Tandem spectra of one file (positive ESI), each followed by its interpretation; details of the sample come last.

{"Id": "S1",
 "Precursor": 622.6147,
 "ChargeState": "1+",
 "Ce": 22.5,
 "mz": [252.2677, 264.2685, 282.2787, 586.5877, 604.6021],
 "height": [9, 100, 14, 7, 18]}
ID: Level 3: Cer 18:1;O2/22:0 | C40H79NO3 | [M+H]+. RT 679 s.
Fragment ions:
252.2677: C17H34N+
264.2685: C18H34N+
282.2787: C18H36NO+
604.6021: C40H78NO2+ (H2O lost)

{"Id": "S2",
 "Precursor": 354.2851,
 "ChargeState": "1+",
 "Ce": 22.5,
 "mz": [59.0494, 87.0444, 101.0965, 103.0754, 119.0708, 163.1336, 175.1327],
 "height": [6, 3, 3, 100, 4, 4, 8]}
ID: Ion C17H40NO6+, likely [M+NH4]+ of C17H36O6; structure open. Likely class: Organooxygen compounds. RT 674 s.
Candidates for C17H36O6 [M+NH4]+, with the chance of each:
CCCCOCCOCCOCOCCOCCOCCCC, p=0.24
none of these, p=0.76
Fragment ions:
59.0494: C3H7O+
103.0754: C5H11O2+
175.1327: C9H19O3+

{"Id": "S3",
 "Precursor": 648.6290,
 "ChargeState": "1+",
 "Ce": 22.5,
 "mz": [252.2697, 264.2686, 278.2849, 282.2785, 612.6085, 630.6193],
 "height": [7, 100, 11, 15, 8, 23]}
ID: Lipid: Cer 18:1;O2/24:1 (C42H81NO3, [M+H]+). RT 676 s.
Fragment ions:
252.2697: C17H34N+
264.2686: C18H34N+
278.2849: C19H36N+
282.2785: C18H36NO+
612.6085: C42H78NO+ (2 H2O lost)
630.6193: C42H80NO2+ (H2O lost)

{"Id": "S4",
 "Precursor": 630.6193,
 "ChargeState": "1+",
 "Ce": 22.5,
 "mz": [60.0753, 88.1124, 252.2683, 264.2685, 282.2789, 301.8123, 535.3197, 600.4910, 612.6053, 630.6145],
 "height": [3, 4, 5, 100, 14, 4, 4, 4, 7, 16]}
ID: Ion formula C42H80NO2+; adduct and structure open. Likely class: Sphingolipids. RT 678 s.
Fragment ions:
88.1124: C5H14N+
252.2683: C17H34N+
264.2685: C18H34N+
282.2789: C18H36NO+
612.6053: C42H78NO+ (H2O lost)
630.6145: C42H80NO2+ (precursor)

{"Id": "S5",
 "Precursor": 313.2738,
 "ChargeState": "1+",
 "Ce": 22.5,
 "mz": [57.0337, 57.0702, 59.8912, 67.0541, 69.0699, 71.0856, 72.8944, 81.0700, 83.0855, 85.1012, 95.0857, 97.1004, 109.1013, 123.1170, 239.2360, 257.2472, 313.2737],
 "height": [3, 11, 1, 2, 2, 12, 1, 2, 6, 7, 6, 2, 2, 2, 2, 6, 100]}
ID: Ion formula C19H37O3+; adduct and structure open. Likely class: Glycerolipids. RT 673 s.
Fragment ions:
57.0337: C3H5O+
57.0702: C4H9+
67.0541: C5H7+
69.0699: C5H9+
71.0856: C5H11+
81.0700: C6H9+
83.0855: C6H11+
85.1012: C6H13+
95.0857: C7H11+
97.1004: C7H13+
109.1013: C8H13+
123.1170: C9H15+
239.2360: C16H31O+ (C3H6O2 lost)
257.2472: C16H33O2+ (C3H4O lost)
313.2737: C19H37O3+ (precursor)

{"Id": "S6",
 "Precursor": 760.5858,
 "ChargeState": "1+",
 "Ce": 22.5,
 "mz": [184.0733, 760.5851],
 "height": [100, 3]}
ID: phosphatidylcholine; PC 34:1; C42H82NO8P; [M+H]+. RT 677 s.
Fragment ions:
184.0733: C5H15NO4P+
760.5851: C42H83NO8P+ (precursor)

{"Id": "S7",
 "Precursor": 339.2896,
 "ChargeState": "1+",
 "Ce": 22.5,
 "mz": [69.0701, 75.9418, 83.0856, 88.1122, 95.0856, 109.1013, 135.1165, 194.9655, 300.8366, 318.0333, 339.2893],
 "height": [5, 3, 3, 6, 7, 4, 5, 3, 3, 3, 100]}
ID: Ion formula C21H39O3+; adduct and structure open. May be an in-source fragment. RT 676 s.
Fragment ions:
69.0701: C5H9+
83.0856: C6H11+
95.0856: C7H11+
109.1013: C8H13+
135.1165: C10H15+
339.2893: C21H39O3+ (precursor)

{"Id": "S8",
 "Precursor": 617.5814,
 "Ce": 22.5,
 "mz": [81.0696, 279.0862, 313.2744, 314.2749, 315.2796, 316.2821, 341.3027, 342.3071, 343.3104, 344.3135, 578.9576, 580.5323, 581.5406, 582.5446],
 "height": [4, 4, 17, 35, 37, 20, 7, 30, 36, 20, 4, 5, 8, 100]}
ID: No confident match or formula. RT 675 s.

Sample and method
Sample origin: Homo sapiens
Mass spectrometer: Thermo Q Exactive Orbitrap
Study design: Monophasic lipid extraction was characterised in HepG2 cancer cells. Cells were treated with a desaturase inhibitor for 24 h and compared with untreated controls to see changes in lipid families.
Method: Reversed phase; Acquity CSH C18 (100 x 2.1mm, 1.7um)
Material: HepG2 cells
Treatment: desaturase inhibitor
Strain: HepG2
Time: 24 h
Dataset: Monophasic lipidomics extraction in cancer cell line
Repository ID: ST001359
